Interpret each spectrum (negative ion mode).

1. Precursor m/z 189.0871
171.0768 / 1000 (C7H11N2O3- (H2O lost)), 153.0654 / 405 (C7H9N2O2- (2 H2O lost)), 189.0865 / 358 (C7H13N2O4- precursor), 128.0344 / 172 (C5H6NO3- (C2H7NO lost)), 82.0280 / 158 (C4H4NO-), 169.0617 / 112, 143.0806 / 89 (C6H11N2O2- (CH2O2 lost)), 100.0391 / 68 (C4H6NO2- (C3H7NO2 lost)), 84.0436 / 64 (C4H6NO-), 74.0232 / 58 (C2H4NO2-), 112.0386 / 49 (C5H6NO2- (C2H7NO2 lost)), 127.0495 / 48 (C5H7N2O2- (C2H6O2 lost)), 172.0789 / 48, 141.0650 / 47 (C6H9N2O2- (CH4O2 lost)), 160.9765 / 40
-> Ion formula C7H13N2O4-; adduct and structure open. Estimated probability 1.00.

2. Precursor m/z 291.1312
145.0601 / 1000 (C5H9N2O3-), 127.0495 / 164 (C5H7N2O2-), 128.0343 / 67 (C5H6NO3-)
-> Ion formula C10H19N4O6-; adduct and structure open. Estimated probability 1.00.

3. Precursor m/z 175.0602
175.0604 / 1000 (C7H11O5- precursor), 157.0496 / 553 (C7H9O4- (H2O lost)), 85.0641 / 458 (C5H9O- (C2H2O4 lost)), 131.0702 / 370 (C6H11O3- (CO2 lost)), 113.0588 / 314 (C6H9O2- (CH2O3 lost)), 59.0121 / 207 (C2H3O2-), 129.0544 / 182 (C6H9O3- (CH2O2 lost)), 146.9608 / 153, 57.0331 / 98 (C3H5O-), 111.0441 / 85 (C6H7O2- (CH2O2 + H2O lost)), 71.0123 / 74 (C3H3O2-), 118.9654 / 74, 115.0386 / 40 (C5H7O3- (C2H4O2 lost)), 148.0139 / 26, 114.0629 / 23
-> Ion formula C7H11O5-; adduct and structure open. Estimated probability 1.00.

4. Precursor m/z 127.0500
127.0495 / 1000 (C5H7N2O2- precursor), 71.0124 / 146 (C3H3O2- (C2H4N2 lost)), 82.0280 / 145 (C4H4NO- (CH3NO lost)), 109.0398 / 92 (C5H5N2O- (H2O lost)), 84.0436 / 89 (C4H6NO- (HNCO lost)), 67.0287 / 63 (C3H3N2- (C2H4O2 lost)), 107.0240 / 41, 72.0076 / 38 (C2H2NO2- (C3H5N lost)), 99.0547 / 35 (C4H7N2O- (CO lost)), 65.9969 / 30 (C3NO- (C2H7NO lost)), 74.0232 / 20 (C2H4NO2- (C3H3N lost)), 57.0331 / 15 (C3H5O- (C2H2N2O lost)), 81.0441 / 11 (C4H5N2- (CH2O2 lost)), 98.0231 / 11 (C4H4NO2- (CH3N lost)), 97.0393 / 9 (C4H5N2O- (CH2O lost)), 106.0156 / 8
-> Ion formula C5H7N2O2-; adduct and structure open. Estimated probability 1.00.

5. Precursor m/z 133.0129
115.0022 / 1000 (C4H3O4- (H2O lost)), 71.0123 / 608 (C3H3O2- (CH2O3 lost)), 133.0127 / 285 (C4H5O5- precursor), 72.9915 / 135 (C2HO3- (C2H4O2 lost)), 89.0231 / 77 (C3H5O3- (CO2 lost))
-> Ion formula C4H5O5-; adduct and structure open. Estimated probability 0.92.

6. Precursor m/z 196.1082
93.0444 / 1000 (C5H5N2-), 109.0395 / 202 (C5H5N2O- (C4H9NO lost)), 96.9585 / 107, 98.9545 / 72
-> Ion C9H14N3O2-, likely [M-H]- of C9H15N3O2; structure open. Estimated probability 0.95.
Ranked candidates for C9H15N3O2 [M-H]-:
Hercynine, C[N+](C)(C)C(Cc1cnc[nH]1)C(=O)[O-], p=49%
something else, p=51%

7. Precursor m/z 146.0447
102.0550 / 1000 (C4H8NO2- (CO2 lost)), 128.0341 / 451 (C5H6NO3- (H2O lost)), 115.0021 / 447 (C4H3O4- (CH5N lost)), 71.0122 / 373 (C3H3O2- (C2H5NO2 lost)), 146.0440 / 232 (C5H8NO4- precursor)
-> Level 2: N-methyl-d-aspartic acid | C5H9NO4 | [M-H]- | CNC(CC(=O)O)C(=O)O.

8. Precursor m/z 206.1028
146.0807 / 1000 (C6H12NO3- (C2H4O2 lost)), 161.0437 / 975 (C6H9O5- (C2H7N lost)), 59.0123 / 899 (C2H3O2-), 73.0280 / 604 (C3H5O2-), 117.0177 / 269 (C4H5O4- (C4H11NO lost)), 85.0281 / 135 (C4H5O2-), 65.9969 / 126 (C3NO-), 71.0121 / 121 (C3H3O2-), 109.0026 / 107, 131.0343 / 101 (C5H7O4- (C3H9NO lost)), 101.0233 / 87 (C4H5O3-), 89.0230 / 87 (C3H5O3-), 133.0489 / 49 (C5H9O4- (C3H7NO lost))
-> Ion formula C8H16NO5-; adduct and structure open. Estimated probability 0.95.

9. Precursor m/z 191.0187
111.0072 / 1000 (C5H3O3- (CH4O4 lost)), 87.0073 / 464 (C3H3O3-), 85.0281 / 255 (C4H5O2-), 191.0190 / 146 (C6H7O7- precursor), 57.0333 / 63 (C3H5O-), 129.0179 / 63 (C5H5O4- (CH2O3 lost))
-> Level 2: Citric acid | C6H8O7 | [M-H]- | O=C(O)CC(O)(CC(=O)O)C(=O)O.

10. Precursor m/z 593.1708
179.0550 / 1000 (C6H11O6-), 101.0226 / 980 (C4H5O3-), 89.0231 / 901 (C3H5O3-), 113.0233 / 502 (C5H5O3-), 161.0439 / 243 (C6H9O5-), 143.0332 / 242 (C6H7O4-), 221.0678 / 153, 85.0275 / 146 (C4H5O2-), 125.0230 / 134 (C6H5O3-), 383.1196 / 109, 87.0074 / 100 (C3H3O3-), 131.0332 / 88 (C5H7O4-), 119.0343 / 88 (C4H7O4-), 127.9382 / 76, 341.1038 / 74 (C12H21O11-), 97.0280 / 68 (C5H5O2-), 545.1687 / 64, 149.0440 / 57 (C5H9O5-), 323.0977 / 53 (C12H19O10-), 95.0126 / 48 (C5H3O2-), 129.0183 / 48 (C5H5O4-), 180.0595 / 44
-> Level 3: related to the [M+HCOO]- ion of 6'-O-beta-D-Glucosylgentiopicroside, C=CC1C2=CCOC(=O)C2=COC1OC1OC(COC2OC(CO)C(O)C(O)C2O)C(O)C(O)C1O, with +CH2O (+30.0106 Da). Likely C23H32O15, observed as [M+HCOO]-. Treat the relationship as a lead only. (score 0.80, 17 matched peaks).

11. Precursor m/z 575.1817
575.1885 / 1000, 101.0228 / 909 (C4H5O3-), 89.0225 / 738 (C3H5O3-), 179.0555 / 727 (C6H11O6-), 113.0225 / 700 (C5H5O3-), 143.0336 / 384 (C6H7O4-), 85.0277 / 314 (C4H5O2-), 161.0444 / 282 (C6H9O5-), 341.1073 / 163 (C12H21O11-), 434.1354 / 151, 125.0232 / 148 (C6H5O3-), 87.0069 / 129 (C3H3O3-), 323.0981 / 124 (C12H19O10-), 97.0275 / 121 (C5H5O2-), 221.0653 / 120, 95.0126 / 99 (C5H3O2-), 503.1610 / 94 (C18H31O16- (C3H4O2 lost)), 131.0334 / 87 (C5H7O4-), 119.0332 / 87 (C4H7O4-), 383.1192 / 78, 129.0184 / 73, 99.0071 / 66 (C4H3O3-), 545.1727 / 57, 233.0671 / 56, 83.0119 / 52 (C4H3O2-), 494.1530 / 50, 485.1510 / 48, 111.0077 / 42, 149.0444 / 37 (C5H9O5-)
-> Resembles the [M+HCOO]- spectrum of Melezitose (OCC1OC(OC2C(O)C(CO)OC2(CO)OC2OC(CO)C(O)C(O)C2O)C(O)C(O)C1O, m/z 549.1672); the precursor differs by +C2H2. That gives C20H34O16 ([M+HCOO]-). Most simply C2H2 more (two carbons and a double bond), position undetermined. Treat the relationship as a lead only. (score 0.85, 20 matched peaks).

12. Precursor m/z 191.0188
111.0072 / 1000 (C5H3O3- (CH4O4 lost)), 87.0073 / 464 (C3H3O3-), 85.0281 / 277 (C4H5O2-), 191.0189 / 142 (C6H7O7- precursor), 57.0329 / 64 (C3H5O-), 129.0178 / 58 (C5H5O4- (CH2O3 lost))
-> [M-H]-, C6H8O7, O=C(O)CC(O)(CC(=O)O)C(=O)O, Citric acid [level 2].

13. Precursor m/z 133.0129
115.0025 / 1000 (C4H3O4- (H2O lost)), 71.0124 / 666 (C3H3O2- (CH2O3 lost)), 133.0131 / 298 (C4H5O5- precursor), 72.9916 / 148 (C2HO3- (C2H4O2 lost)), 89.0225 / 84 (C3H5O3- (CO2 lost))
-> Ion formula C4H5O5-; adduct and structure open. Estimated probability 0.92.

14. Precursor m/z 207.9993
65.9972 / 1000 (C3NO-), 207.9988 / 545 (C7H2N3O5- precursor), 109.0030 / 332 (C4HN2O2- (C3HNO3 lost)), 93.0080 / 298 (C4HN2O-), 109.9864 / 179 (C4NO3- (C3H2N2O2 lost)), 121.0033 / 131, 137.9814 / 110, 180.0045 / 104, 116.9331 / 99, 94.0287 / 89, 125.9820 / 82 (C4NO4- (C3H2N2O lost)), 124.9981 / 60 (C4HN2O3- (C3HNO2 lost)), 123.9902 / 59, 136.9984 / 59, 181.0146 / 57, 97.9873 / 50 (C3NO3-)
-> Ion C7H2N3O5-, likely [M-H]- of C7H3N3O5; structure open. Estimated probability 0.92.

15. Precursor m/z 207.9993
65.9970 / 1000 (C3NO-), 207.9982 / 516 (C7H2N3O5- precursor), 109.0027 / 343 (C4HN2O2- (C3HNO3 lost)), 93.0077 / 281 (C4HN2O-), 109.9872 / 206 (C4NO3- (C3H2N2O2 lost)), 121.0030 / 169, 137.9823 / 121, 125.9816 / 91 (C4NO4- (C3H2N2O lost)), 180.0040 / 71, 136.9976 / 68, 123.9899 / 62, 124.9978 / 62 (C4HN2O3- (C3HNO2 lost)), 65.0130 / 54, 97.9870 / 52 (C3NO3-)
-> Ion C7H2N3O5-, likely [M-H]- of C7H3N3O5; structure open. Estimated probability 0.92.
